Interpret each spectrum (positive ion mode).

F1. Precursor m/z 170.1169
[67.0540:2.59] C5H7+|[79.0538:4.44] C6H7+ (C3H9NO2 lost)|[83.0850:10.99] C6H11+ (C3H5NO2 lost)|[86.0593:3.09] C4H8NO+ (C5H8O lost)|[93.0692:4.44] C7H9+ (C2H7NO2 lost)
[97.1006:23.42] C7H13+ (C2H3NO2 lost)|[100.1112:2.52] C6H14N+ (C3H2O2 lost)|[107.0849:28.97] C8H11+ (CH5NO2 lost)|[109.1006:4.53] C8H13+ (CH3NO2 lost)|[114.0539:2.89] C5H8NO2+ (C4H8 lost)
[124.1114:15.27] C8H14N+ (CH2O2 lost)|[125.0955:43.07] C8H13O+ (CH3NO lost)|[135.0798:25.96] C9H11O+ (H2O + NH3 lost)|[142.1220:33.81] C8H16NO+ (CO lost)|[152.0776:2.29]
[152.1063:13.93] C9H14NO+ (H2O lost)|[153.0904:17.34] C9H13O2+ (NH3 lost)|[170.1160:100.00] C9H16NO2+ (precursor)
What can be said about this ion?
Ion formula C9H16NO2+; adduct and structure open. Estimated probability 1.00. tR 293 s.

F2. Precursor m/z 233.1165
[109.0643:1.02] C7H9O+|[159.0799:1.10] C11H11O+ (C3H6O2 lost)|[173.0589:1.06] C11H9O2+ (C3H8O lost)|[173.0957:1.82] C12H13O+ (C2H4O2 lost)|[173.1319:2.19]
[175.1115:1.30] C12H15O+ (C2H2O2 lost)|[187.0748:1.00] C12H11O2+ (C2H6O lost)|[187.1111:1.57] C13H15O+ (CH2O2 lost)|[191.0698:2.02] C11H11O3+ (C3H6 lost)|[191.1061:1.65] C12H15O2+ (C2H2O lost)
[201.0540:1.36]|[201.0900:0.97] C13H13O2+ (CH4O lost)|[205.0850:2.47] C12H13O3+ (C2H4 lost)|[205.1214:1.28] C13H17O2+ (CO lost)|[215.0696:2.04]
[215.1059:2.74] C14H15O2+ (H2O lost)|[215.1424:1.85]|[233.1159:100.00] C14H17O3+ (precursor)
Identity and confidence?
Ion formula C14H17O3+; adduct and structure open. Estimated probability 1.00. tR 372 s.

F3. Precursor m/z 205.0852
[86.0596:1.20]|[129.1142:1.09]|[145.0643:1.43] C10H9O+ (C2H4O2 lost)|[145.1007:1.38]|[147.0797:0.82] C10H11O+ (C2H2O2 lost)
[149.0592:0.95] C9H9O2+ (C3H4O lost)|[149.0957:0.93] C10H13O+ (C2O2 lost)|[159.0799:1.90] C11H11O+ (CH2O2 lost)|[159.1160:1.66]|[161.0955:1.09] C11H13O+ (CO2 lost)
[163.0751:1.81] C10H11O2+ (C2H2O lost)|[163.1111:1.59]|[177.0543:1.56] C10H9O3+ (C2H4 lost)|[177.0905:3.84] C11H13O2+ (CO lost)|[177.1266:1.37]
[187.0747:3.62] C12H11O2+ (H2O lost)|[187.1110:3.17]|[205.0852:100.00] C12H13O3+ (precursor)
Best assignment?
Ion formula C12H13O3+; adduct and structure open. Estimated probability 0.98. tR 341 s.

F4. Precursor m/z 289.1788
[137.0591:25.34] C8H9O2+|[151.0385:8.25] C8H7O3+|[215.1781:10.79] C16H23+ (C2H2O3 lost)|[217.0845:5.48] C13H13O3+ (C5H12 lost)|[225.1631:21.95] C17H21+ (CH2O2 + H2O lost)
[229.0496:7.08]|[229.0850:14.44]|[229.1207:5.87] C15H17O2+ (C3H8O lost)|[233.0797:20.98]|[243.1002:7.41]
[243.1734:100.00] C17H23O+ (CH2O2 lost)|[247.0950:6.62]|[257.0798:8.68]|[261.0724:5.32]|[271.0956:13.04]
[271.1317:10.50]|[271.1679:16.31] C18H23O2+ (H2O lost)|[289.1782:65.48] C18H25O3+ (precursor)
Best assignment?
Ion formula C18H25O3+; adduct and structure open. Estimated probability 1.00. tR 341 s.

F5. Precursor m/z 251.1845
[55.0547:2.19] C4H7+|[57.0703:2.88] C4H9+ (*CCCC)|[73.0644:2.17] C4H9O+ (*OCCCC)|[83.0852:4.70] C6H11+|[89.0593:100.00] C4H9O2+ (*CCOCCO)
[101.0957:13.81] C6H13O+ (*CCOCCCC)|[107.0699:11.00] C4H11O3+ (*OCCOCCO)|[130.0858:2.37]|[133.0856:38.94] C6H13O3+ (*CCOCCOCCO)|[145.1220:14.09] C8H17O2+ (*CCOCCOCCCC)
[151.0960:5.89] C6H15O4+ (*OCCOCCOCCO)|[177.1118:6.14] C8H17O4+ (*CCOCCOCCOCCO)|[191.1045:3.18]|[195.1223:11.29] C8H19O5+ (*OCCOCCOCCOCCO)|[205.0854:1.43]
[233.0802:1.41]|[233.1164:1.49]|[251.1854:6.71] C12H27O5+ (precursor)
What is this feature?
Putatively Tetraethyleneglycol monobutyl ether (C12H26O5, [M+H]+): CCCCOCCOCCOCCOCCO. tR 305 s.

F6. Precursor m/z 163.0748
[107.0487:0.58] C7H7O+ (C3H4O lost)|[107.0850:0.92] C8H11+ (C2O2 lost)|[116.9655:0.65]|[117.0695:0.85] C9H9+ (CH2O2 lost)|[121.0641:2.91] C8H9O+ (C2H2O lost)
[121.1003:0.58]|[135.0434:0.75] C8H7O2+ (C2H4 lost)|[135.0799:2.59] C9H11O+ (CO lost)|[139.9816:2.44]|[145.0642:2.75] C10H9O+ (H2O lost)
[145.1005:1.18]|[163.0744:100.00] C10H11O2+ (precursor)
What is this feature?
Ion formula C10H11O2+; adduct and structure open. Estimated probability 1.00. tR 276 s.

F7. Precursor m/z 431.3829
[306.3142:2.20]|[324.3247:6.05] C21H42NO+|[342.3366:1.21]|[348.3251:1.45]|[365.3512:3.22]
[377.3512:9.81] C24H45N2O+ (3 H2O lost)|[395.3617:100.00] C24H47N2O2+ (2 H2O lost)|[396.3651:1.96]|[413.3722:39.31] C24H49N2O3+ (H2O lost)|[431.3820:10.82] C24H51N2O4+ (precursor)
What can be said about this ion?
Ion C24H51N2O4+, likely [M+H]+ of C24H50N2O4; structure open. Estimated probability 0.89. tR 356 s.

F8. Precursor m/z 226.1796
[81.0694:5.56] C6H9+|[83.0851:4.81] C6H11+|[95.0850:4.75] C7H11+|[97.1007:4.17] C7H13+|[107.0850:4.11] C8H11+
[111.0800:2.58] C7H11O+|[114.0909:2.49] C6H12NO+|[121.1008:4.53] C9H13+|[124.1116:2.53] C8H14N+|[138.1274:2.44] C9H16N+ (C4H8O2 lost)
[163.1477:23.35] C12H19+ (CH5NO2 lost)|[173.1320:5.87] C13H17+ (2 H2O + NH3 lost)|[180.1742:38.45] C12H22N+ (CH2O2 lost)|[181.1582:11.69] C12H21O+ (CH3NO lost)|[190.1585:2.70] C13H20N+ (2 H2O lost)
[198.1847:14.27] C12H24NO+ (CO lost)|[208.1689:8.26] C13H22NO+ (H2O lost)|[226.1794:100.00] C13H24NO2+ (precursor)
Annotation?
Ion formula C13H24NO2+; adduct and structure open. Estimated probability 1.00. tR 385 s.

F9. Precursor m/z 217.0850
[145.0646:0.86] C10H9O+ (C3H4O2 lost)|[147.0798:2.36] C10H11O+ (C3H2O2 lost)|[157.0641:2.34] C11H9O+ (C2H4O2 lost)|[157.1009:0.86]|[161.0957:0.99] C11H13O+ (C2O2 lost)
[171.0798:3.45] C12H11O+ (CH2O2 lost)|[171.1157:0.81]|[173.0591:1.12] C11H9O2+ (C2H4O lost)|[175.0746:3.76] C11H11O2+ (C2H2O lost)|[175.1106:0.93]
[185.0589:0.91] C12H9O2+ (CH4O lost)|[189.0545:2.17] C11H9O3+ (C2H4 lost)|[189.0902:3.89] C12H13O2+ (CO lost)|[189.1260:1.20]|[199.0387:0.89]
[199.0744:7.31] C13H11O2+ (H2O lost)|[199.1100:1.06]|[217.0856:100.00] C13H13O3+ (precursor)
Annotation?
Ion formula C13H13O3+; adduct and structure open. Estimated probability 1.00. tR 311 s.

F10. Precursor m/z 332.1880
[102.0907:2.35]|[127.0570:2.55]|[135.1159:1.66]|[167.0886:6.04] C10H15S+|[169.1041:20.42] C10H17S+
[184.1148:14.94] C10H18NS+|[186.1305:9.99] C10H20NS+|[198.1484:19.42] C11H20NO2+|[202.1254:35.67] C10H20NOS+|[213.0941:2.99]
[230.1201:4.34] C11H20NO2S+|[248.1308:100.00] C11H22NO3S+ (C5H8O lost)|[270.1866:3.30]|[273.1847:1.68]|[296.1671:11.94] C16H26NO2S+ (2 H2O lost)
[314.1089:2.06]|[314.1760:2.30]|[332.1870:8.53] C16H30NO4S+ (precursor)
Best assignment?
Ion C16H30NO4S+, likely [M+H]+ of C16H29NO4S; structure open. Estimated probability 0.92. tR 366 s.

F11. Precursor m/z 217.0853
[109.0644:1.12] C7H9O+|[145.0643:2.06] C10H9O+ (C3H4O2 lost)|[147.0800:6.23] C10H11O+ (C3H2O2 lost)|[149.0593:1.81] C9H9O2+ (C4H4O lost)|[157.0644:5.69] C11H9O+ (C2H4O2 lost)
[161.0593:1.05] C10H9O2+ (C3H4O lost)|[161.0956:1.07] C11H13O+ (C2O2 lost)|[171.0800:8.48] C12H11O+ (CH2O2 lost)|[171.1164:1.26]|[173.0589:1.05] C11H9O2+ (C2H4O lost)
[175.0749:8.06] C11H11O2+ (C2H2O lost)|[175.1115:1.46]|[189.0905:3.95] C12H13O2+ (CO lost)|[189.1266:1.95]|[199.0748:15.58] C13H11O2+ (H2O lost)
[199.1103:1.82]|[199.1476:1.08]|[217.0858:100.00] C13H13O3+ (precursor)
What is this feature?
Ion C13H13O3+, likely [M+H]+ of C13H12O3; structure open. Estimated probability 0.85. tR 378 s.

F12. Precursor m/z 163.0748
[121.0642:7.10] C8H9O+ (C2H2O lost)|[135.0433:0.65] C8H7O2+ (C2H4 lost)|[135.0799:1.81] C9H11O+ (CO lost)|[139.9817:1.69]|[145.0645:0.64] C10H9O+ (H2O lost)
[145.1007:0.56]|[163.0744:100.00] C10H11O2+ (precursor)
What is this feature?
Ion formula C10H11O2+; adduct and structure open. Estimated probability 1.00. tR 312 s.

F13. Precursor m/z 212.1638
[81.0694:3.70] C6H9+|[83.0850:6.04] C6H11+|[93.0693:3.55] C7H9+|[95.0850:2.67] C7H11+|[97.0643:2.75] C6H9O+
[100.0751:2.75] C5H10NO+|[107.0849:3.36] C8H11+|[111.0799:4.24] C7H11O+|[114.0908:3.67] C6H12NO+ (C6H10O lost)|[149.1319:34.45] C11H17+ (CH5NO2 lost)
[159.1162:4.27] C12H15+ (2 H2O + NH3 lost)|[166.1584:38.55] C11H20N+ (CH2O2 lost)|[167.1424:17.36] C11H19O+ (CH3NO lost)|[177.1266:3.58] C12H17O+ (H2O + NH3 lost)|[184.1689:16.43] C11H22NO+ (CO lost)
[194.1532:8.15] C12H20NO+ (H2O lost)|[195.1371:3.11] C12H19O2+ (NH3 lost)|[212.1634:100.00] C12H22NO2+ (precursor)
Which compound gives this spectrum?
Ion formula C12H22NO2+; adduct and structure open. Estimated probability 1.00. tR 344 s.

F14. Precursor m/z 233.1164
[109.0643:14.22] C7H9O+|[137.0592:5.27] C8H9O2+ (C6H8O lost)|[173.0591:2.87] C11H9O2+ (C3H8O lost)|[173.0954:3.10] C12H13O+ (C2H4O2 lost)|[175.0750:2.02] C11H11O2+ (C3H6O lost)
[177.0906:1.86] C11H13O2+ (C3H4O lost)|[183.0800:4.12] C13H11O+ (CH6O2 lost)|[187.0750:3.78] C12H11O2+ (C2H6O lost)|[187.1112:2.65] C13H15O+ (CH2O2 lost)|[191.0696:2.70] C11H11O3+ (C3H6 lost)
[191.1060:2.35] C12H15O2+ (C2H2O lost)|[201.0540:2.00]|[205.0849:5.62] C12H13O3+ (C2H4 lost)|[205.1209:2.40] C13H17O2+ (CO lost)|[215.0695:6.33]
[215.1060:7.46] C14H15O2+ (H2O lost)|[215.1422:1.83]|[233.1159:100.00] C14H17O3+ (precursor)
Best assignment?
Ion formula C14H17O3+; adduct and structure open. Estimated probability 0.99. tR 336 s.

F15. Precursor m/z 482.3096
[186.1119:100.00] C9H16NO3+|[200.1276:1.77]|[228.1228:1.46]|[230.1380:8.04] C11H20NO4+|[247.1682:1.05]
[252.1588:3.25]|[446.2886:4.30] C26H40NO5+ (2 H2O lost)|[464.2992:28.69] C26H42NO6+ (H2O lost)|[482.3105:18.44] C26H44NO7+ (precursor)
Which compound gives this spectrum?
Ion formula C26H44NO7+; adduct and structure open. Estimated probability 0.99. tR 376 s.

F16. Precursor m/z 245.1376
[67.0538:1.98] C5H7+|[83.0850:6.52] C6H11+|[93.0693:1.67] C7H9+|[97.1006:33.59] C7H13+|[107.0850:9.62] C8H11+
[109.1005:2.14] C8H13+|[125.0955:74.71] C8H13O+|[135.0798:5.22] C9H11O+|[143.1060:8.92]|[153.0903:7.89] C9H13O2+ (C3H8O3 lost)
[171.1008:27.54] C9H15O3+ (C3H6O2 lost)|[189.1113:91.60] C9H17O4+ (C3H4O lost)|[199.0745:1.74]|[203.0689:1.75]|[217.0838:2.94]
[227.0684:2.22]|[227.1261:3.15]|[245.1374:100.00] C12H21O5+ (precursor)
What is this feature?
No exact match. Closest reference: Diethyl 2-methyl-3-oxosuccinate, CCOC(=O)C(=O)C(C)C(=O)OCC ([M+H]+ 203.0914), shifted by +42.0470 (+C3H6). Ion C12H21O5+, neutral C12H20O5. Treat the relationship as a lead only. tR 260 s.

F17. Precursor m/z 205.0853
[109.0641:0.89] C7H9O+ (C5H4O2 lost)|[145.0642:1.01] C10H9O+ (C2H4O2 lost)|[145.1004:1.32]|[149.0595:0.82] C9H9O2+ (C3H4O lost)|[149.0952:0.71] C10H13O+ (C2O2 lost)
[159.0799:1.49] C11H11O+ (CH2O2 lost)|[159.1161:1.97]|[161.0950:0.75] C11H13O+ (CO2 lost)|[163.0749:1.91] C10H11O2+ (C2H2O lost)|[163.1109:1.36]
[173.0590:1.12] C11H9O2+ (CH4O lost)|[177.0535:1.37] C10H9O3+ (C2H4 lost)|[177.0904:3.04] C11H13O2+ (CO lost)|[177.1265:1.33]|[187.0746:2.93] C12H11O2+ (H2O lost)
[187.1110:2.84]|[191.0693:1.13] C11H11O3+ (CH2 lost)|[205.0847:100.00] C12H13O3+ (precursor)
What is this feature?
Ion formula C12H13O3+; adduct and structure open. Estimated probability 0.98. tR 369 s.

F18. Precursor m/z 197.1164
[71.0123:17.30] C3H3O2+|[83.0850:3.30]|[85.1006:3.58]|[107.0849:10.17] C8H11+ (C3H6O3 lost)|[109.1006:18.79] C8H13+ (C3H4O3 lost)
[111.0799:3.07]|[125.0955:11.90] C8H13O+ (C3H4O2 lost)|[127.1111:2.81]|[133.1007:3.80]|[135.1162:4.79] C10H15+ (CH2O3 lost)
[137.0592:2.24]|[137.0956:5.27] C9H13O+ (C2H4O2 lost)|[139.0747:6.07] C8H11O2+ (C3H6O lost)|[151.1110:3.48]|[155.1060:100.00] C9H15O2+ (C2H2O lost)
[161.0953:5.11] C11H13O+ (2 H2O lost)|[179.1059:17.60] C11H15O2+ (H2O lost)|[197.1180:52.49] C11H17O3+ (precursor)
What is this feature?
Ion formula C11H17O3+; adduct and structure open. Estimated probability 1.00. tR 281 s.

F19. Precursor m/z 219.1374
[145.1007:2.94] C11H13+ (C3H6O2 lost)|[157.1007:7.37] C12H13+ (C2H6O2 lost)|[159.0799:6.38] C11H11O+ (C3H8O lost)|[159.1163:19.68] C12H15+ (C2H4O2 lost)|[161.0955:3.56] C11H13O+ (C3H6O lost)
[163.0748:4.05] C10H11O2+ (C4H8 lost)|[173.0955:7.13] C12H13O+ (C2H6O lost)|[173.1318:6.79] C13H17+ (CH2O2 lost)|[177.0541:3.96]|[177.0905:8.95] C11H13O2+ (C3H6 lost)
[183.1161:5.69] C14H15+ (2 H2O lost)|[187.0752:2.88]|[191.0699:12.08]|[191.1062:8.31] C12H15O2+ (C2H4 lost)|[201.0545:3.89]
[201.0906:8.89]|[201.1266:15.05] C14H17O+ (H2O lost)|[219.1357:100.00] C14H19O2+ (precursor)
Best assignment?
Ion formula C14H19O2+; adduct and structure open. Estimated probability 1.00. tR 367 s.

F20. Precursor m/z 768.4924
[73.0282:1.16]|[87.0435:18.14] C4H7O2+|[89.0592:100.00] C4H9O2+|[107.0698:8.78] C4H11O3+|[117.0901:2.05]
[130.0852:1.77]|[131.0696:8.28] C6H11O3+|[133.0854:91.46] C6H13O3+|[135.0994:1.33]|[151.0960:2.64]
[175.0951:2.92]|[177.1116:18.24] C8H17O4+|[179.0665:1.79]|[221.1370:1.82]|[274.0349:1.73]
[518.8351:1.18]|[543.2619:1.26]|[591.6073:1.17]
Annotation?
Ion C34H74NO17+, likely [M+NH4]+ of C34H70O17; structure open. Estimated probability 0.90. tR 273 s.
Possible structures for C34H70O17 [M+NH4]+ (probability): CCC(CO)(COCCOCCOCCOCCOCCOCCOCCO)COCCOCCOCCOCCOCCOCCOCCO (in silico) 7% | CCC(COCCOCCOCCOCCO)(COCCOCCOCCOCCOCCO)COCCOCCOCCOCCOCCO (in silico) 4% | other 89%

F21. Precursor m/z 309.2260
[57.0330:5.92] C3H5O+|[59.0487:100.00] C3H7O+|[99.0795:4.43] C6H11O+|[101.0952:4.84] C6H13O+|[117.0904:77.39] C6H13O2+
[175.1320:10.11] C9H19O3+|[193.0860:3.49]|[197.0414:5.65]|[221.0838:3.78]|[231.1050:3.81]
[235.1003:3.68]|[249.0783:3.95]|[249.1151:6.49]|[263.1325:5.12]|[281.0872:5.75]
[291.1298:6.27]|[291.1657:6.42]|[309.2301:5.49]
What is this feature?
Ion C15H33O6+, likely [M+H]+ of C15H32O6; structure open. Estimated probability 0.96. tR 299 s.
Possible structures for C15H32O6 [M+H]+ (probability): PPG (5), CC(O)COC(C)COC(C)COC(C)COC(C)CO 30% | CC(O)COCC(C)OC(C)COCC(C)OC(C)CO 4% | CC(O)COC(C)COCC(C)OCC(C)OCC(C)O 4% | other 62%

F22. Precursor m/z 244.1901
[81.0694:1.54]|[83.0850:1.24]|[95.0846:1.30]|[107.0848:1.50]|[121.1004:1.17]
[163.1476:9.86] C12H19+ (CH7NO3 lost)|[173.1316:2.87]|[180.1740:16.54] C12H22N+ (CH2O2 + H2O lost)|[181.1579:6.89] C12H21O+ (CH5NO2 lost)|[183.1732:1.38]
[190.1582:1.26]|[191.1423:1.25]|[198.1846:8.64] C12H24NO+ (CH2O2 lost)|[208.1686:4.96] C13H22NO+ (2 H2O lost)|[209.1529:1.38]
[226.1793:100.00] C13H24NO2+ (H2O lost)|[226.2508:2.56]|[227.1632:3.48]
What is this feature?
Ion C13H26NO3+, likely [M+H]+ of C13H25NO3; structure open. Estimated probability 0.96. tR 384 s.
Possible structures for C13H25NO3 [M+H]+ (probability): 13-amino-13-oxotridecanoic acid, NC(=O)CCCCCCCCCCCC(=O)O (in silico) 21% | other 79%

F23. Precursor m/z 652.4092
[73.0644:1.65] C4H9O+|[87.0435:16.04] C4H7O2+|[89.0592:100.00] C4H9O2+|[107.0698:7.69]|[117.0904:2.23] C6H13O2+
[130.0860:1.74]|[131.0697:7.18] C6H11O3+|[133.0854:98.39] C6H13O3+|[149.1168:1.67]|[151.0959:1.93]
[175.0960:3.27] C8H15O4+|[177.1116:21.57] C8H17O4+|[221.1379:1.91] C10H21O5+
Which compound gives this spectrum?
Level 3: C28H58O15 | [M+NH4]+ | HO-PEG14-OH or isomer | OCCOCCOCCOCCOCCOCCOCCOCCOCCOCCOCCOCCOCCOCCO. tR 258 s.

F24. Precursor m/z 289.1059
[121.0641:1.20]|[133.0279:32.81] C8H5O2+|[137.0591:100.00] C8H9O2+|[151.0384:24.74] C8H7O3+|[165.0540:31.74] C9H9O3+
[229.0850:2.08]|[243.1002:1.47]|[271.0955:3.79]|[289.1057:28.64] C16H17O5+ (precursor)
Identity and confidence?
Ion C16H17O5+, likely [M+H]+ of C16H16O5; structure open. Estimated probability 0.99. tR 328 s.
Possible structures for C16H16O5 [M+H]+ (probability): 1,2-bis(4-hydroxy-3-methoxyphenyl)ethanone, COc1cc(CC(=O)c2ccc(O)c(OC)c2)ccc1O 23% | COc1ccc(C(=O)Cc2ccc(O)c(OC)c2)c(O)c1 3% | other 74%

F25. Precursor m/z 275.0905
[151.0749:1.78]|[165.0540:2.71]|[183.0434:27.27] C12H7O2+ (C3H8O3 lost)|[187.0747:6.14] C12H11O2+ (C3H4O3 lost)|[200.0463:1.60]
[201.0902:1.74]|[215.0695:100.00] C13H11O3+ (C2H4O2 lost)|[215.1062:2.82]|[229.0849:1.56]|[232.0722:2.58]
[233.0796:1.64]|[233.1154:1.78]|[243.0649:2.64]|[243.1004:2.49]|[247.0955:18.60] C14H15O4+ (CO lost)
[257.0799:3.53]|[257.1157:2.70]|[275.0928:13.39] C15H15O5+ (precursor)
What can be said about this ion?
Ion C15H15O5+, likely [M+H]+ of C15H14O5; structure open. Estimated probability 0.89. tR 374 s.
Possible structures for C15H14O5 [M+H]+ (probability): COc1cc(-c2cc(C=O)cc(OC)c2O)ccc1O 10% | other 90%

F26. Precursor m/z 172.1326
[67.0538:12.52] C5H7+|[77.1066:2.02]|[93.0692:2.88]|[95.0851:4.12] C7H11+ (C2H7NO2 lost)|[107.0853:2.64]
[109.0043:2.42]|[109.1006:100.00] C8H13+ (CH5NO2 lost)|[111.0799:5.07] C7H11O+ (C2H7NO lost)|[111.1163:2.32]|[119.0851:8.88] C9H11+ (2 H2O + NH3 lost)
[137.0957:11.72] C9H13O+ (H2O + NH3 lost)|[144.0567:23.84]|[144.0880:9.61]|[154.1220:49.59] C9H16NO+ (H2O lost)|[155.1061:49.56] C9H15O2+ (NH3 lost)
[157.0961:11.79]|[172.1325:45.83] C9H18NO2+ (precursor)
Identity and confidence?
Ion formula C9H18NO2+; adduct and structure open. Estimated probability 1.00. tR 380 s.

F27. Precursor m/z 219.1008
[95.0122:3.52] C5H3O2+|[145.0647:2.06] C10H9O+ (C3H6O2 lost)|[145.1006:1.74] C11H13+ (C2H2O3 lost)|[159.0800:6.54] C11H11O+ (C2H4O2 lost)|[159.1161:2.87]
[163.0753:2.60] C10H11O2+ (C3H4O lost)|[173.0592:2.11] C11H9O2+ (C2H6O lost)|[173.0956:6.23] C12H13O+ (CH2O2 lost)|[173.1320:2.13]|[177.0540:6.27] C10H9O3+ (C3H6 lost)
[177.0905:5.19] C11H13O2+ (C2H2O lost)|[177.1266:1.98]|[191.0700:6.23] C11H11O3+ (C2H4 lost)|[191.1059:4.63] C12H15O2+ (CO lost)|[201.0540:4.74]
[201.0904:8.46] C13H13O2+ (H2O lost)|[201.1268:5.69]|[219.1008:100.00] C13H15O3+ (precursor)
What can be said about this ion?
Ion formula C13H15O3+; adduct and structure open. Estimated probability 1.00. tR 330 s.

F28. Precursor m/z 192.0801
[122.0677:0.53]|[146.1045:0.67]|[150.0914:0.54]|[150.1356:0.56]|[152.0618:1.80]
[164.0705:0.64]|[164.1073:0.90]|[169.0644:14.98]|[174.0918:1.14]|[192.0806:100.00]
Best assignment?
Not annotated. tR 334 s.

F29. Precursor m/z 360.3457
[81.0695:1.04]|[95.0851:1.85]|[109.1008:1.59]|[294.3148:5.61] C20H40N+ (CH6O3 lost)|[295.3182:1.31]
[306.3148:4.95] C21H40N+ (3 H2O lost)|[307.3194:1.01]|[324.3252:100.00] C21H42NO+ (2 H2O lost)|[325.3285:21.85]|[342.3356:55.66] C21H44NO2+ (H2O lost)
[343.3389:12.36]|[360.3462:23.33] C21H46NO3+ (precursor)
Best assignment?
Ion C21H46NO3+, likely [M+H]+ of C21H45NO3; structure open. Estimated probability 0.99. tR 337 s.

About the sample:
Source given for the study: environmental samples
Mass spectrometer: LTQ Orbitrap Elite
Run details: material: sea spray aerosol on filter
Dataset: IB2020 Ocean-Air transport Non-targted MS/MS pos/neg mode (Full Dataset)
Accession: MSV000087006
